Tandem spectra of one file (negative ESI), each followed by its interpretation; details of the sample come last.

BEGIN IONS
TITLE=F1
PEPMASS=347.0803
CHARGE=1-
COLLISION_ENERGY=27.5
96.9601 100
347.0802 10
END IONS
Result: Likely formula C14H20O8S ([M-H]-, ion C14H19O8S-). (p = 0.91).
Peak formulas, by exact mass: 347.0802 C14H19O8S- (precursor) | 96.9601 HO4S-

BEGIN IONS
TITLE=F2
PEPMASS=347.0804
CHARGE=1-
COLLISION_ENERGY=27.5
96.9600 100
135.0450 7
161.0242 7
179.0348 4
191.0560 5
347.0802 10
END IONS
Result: Likely formula C14H20O8S ([M-H]-, ion C14H19O8S-). (p = 0.89).
Peak formulas, by exact mass: 347.0802 C14H19O8S- (precursor) | 191.0560 C7H11O6- | 179.0348 C9H7O4- | 161.0242 C9H5O3- | 135.0450 C8H7O2- | 96.9600 HO4S-

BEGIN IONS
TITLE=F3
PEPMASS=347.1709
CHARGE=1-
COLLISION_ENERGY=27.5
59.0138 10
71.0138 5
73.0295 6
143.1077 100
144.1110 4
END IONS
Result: The ion is C16H27O8-. (p = 0.99).
Peak formulas, by exact mass: 143.1077 C8H15O2- | 73.0295 C3H5O2- | 71.0138 C3H3O2- | 59.0138 C2H3O2-

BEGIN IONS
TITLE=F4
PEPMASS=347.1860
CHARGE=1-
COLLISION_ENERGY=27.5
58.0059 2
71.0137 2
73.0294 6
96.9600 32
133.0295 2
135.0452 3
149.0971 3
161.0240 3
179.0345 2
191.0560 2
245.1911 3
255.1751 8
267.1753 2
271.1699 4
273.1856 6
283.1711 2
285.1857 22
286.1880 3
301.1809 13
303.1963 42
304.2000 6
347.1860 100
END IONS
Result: The ion is C20H27O5-. (p = 0.99).
Peak formulas, by exact mass: 347.1860 C20H27O5- (precursor) | 303.1963 C19H27O3- (CO2 lost) | 301.1809 C19H25O3- (CH2O2 lost) | 285.1857 C19H25O2- (CH2O3 lost) | 283.1711 C19H23O2- (CH2O2 + H2O lost) | 273.1856 C18H25O2- (C2H2O3 lost) | 271.1699 C18H23O2- (C2H4O3 lost) | 267.1753 C19H23O- (CH4O4 lost) | 255.1751 C18H23O- (C2H4O4 lost) | 245.1911 C17H25O- | 179.0345 C9H7O4- | 161.0240 C9H5O3- | 149.0971 C10H13O- | 135.0452 C8H7O2- | 133.0295 C8H5O2- | 73.0294 C3H5O2- | 71.0137 C3H3O2-

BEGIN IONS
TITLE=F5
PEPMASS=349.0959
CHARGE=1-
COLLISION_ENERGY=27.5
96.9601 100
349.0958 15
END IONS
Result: Likely formula C14H22O8S ([M-H]-, ion C14H21O8S-). (p = 1.00).
Peak formulas, by exact mass: 349.0958 C14H21O8S- (precursor) | 96.9601 HO4S-

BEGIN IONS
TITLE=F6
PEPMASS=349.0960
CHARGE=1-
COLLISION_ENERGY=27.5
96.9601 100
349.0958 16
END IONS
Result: Likely formula C14H22O8S ([M-H]-, ion C14H21O8S-). (p = 1.00).
Peak formulas, by exact mass: 349.0958 C14H21O8S- (precursor) | 96.9601 HO4S-

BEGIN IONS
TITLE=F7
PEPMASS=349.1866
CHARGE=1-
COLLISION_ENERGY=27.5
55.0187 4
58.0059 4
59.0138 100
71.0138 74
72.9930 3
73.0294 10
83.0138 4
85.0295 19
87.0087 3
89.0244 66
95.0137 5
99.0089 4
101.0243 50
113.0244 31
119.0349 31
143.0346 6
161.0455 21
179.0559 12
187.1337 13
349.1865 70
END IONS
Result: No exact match. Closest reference: 2-(6-hydroxy-2,6-dimethylocta-2,7-dienoxy)-6-(hydroxymethyl)oxane-3,4,5-triol, C=CC(C)(O)CCC=C(C)COC1OC(CO)C(O)C(O)C1O ([M-H]- 331.1762), shifted by +18.0106 (+H2O). (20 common, 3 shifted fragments) That gives C16H29O8-. Suggests water added: a hydrated form, or a less dehydrated ion of the same compound.
Peak formulas, by exact mass: 349.1865 C16H29O8- (precursor) | 187.1337 C10H19O3- | 179.0559 C6H11O6- | 161.0455 C6H9O5- | 143.0346 C6H7O4- | 119.0349 C4H7O4- | 113.0244 C5H5O3- | 101.0243 C4H5O3- | 99.0089 C4H3O3- | 95.0137 C5H3O2- | 89.0244 C3H5O3- | 87.0087 C3H3O3- | 85.0295 C4H5O2- | 83.0138 C4H3O2- | 73.0294 C3H5O2- | 72.9930 C2HO3- | 71.0138 C3H3O2- | 59.0138 C2H3O2- | 55.0187 C3H3O-

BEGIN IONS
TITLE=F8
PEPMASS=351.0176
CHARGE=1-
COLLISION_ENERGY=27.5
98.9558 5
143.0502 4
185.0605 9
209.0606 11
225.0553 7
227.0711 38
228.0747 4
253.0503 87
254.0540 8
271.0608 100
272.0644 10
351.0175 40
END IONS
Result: Likely formula C15H12O8S ([M-H]-, ion C15H11O8S-). (p = 1.00).
Peak formulas, by exact mass: 351.0175 C15H11O8S- (precursor) | 271.0608 C15H11O5- (SO3 lost) | 253.0503 C15H9O4- (H2O4S lost) | 227.0711 C14H11O3- | 225.0553 C14H9O3- | 209.0606 C14H9O2- | 185.0605 C12H9O2- | 143.0502 C10H7O-

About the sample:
Species named by the depositors: Coffea arabica
Acquired on: Q Exactive
Data set: Reference metabolome of Coffea arabica, several tissues, redundant spectra removed
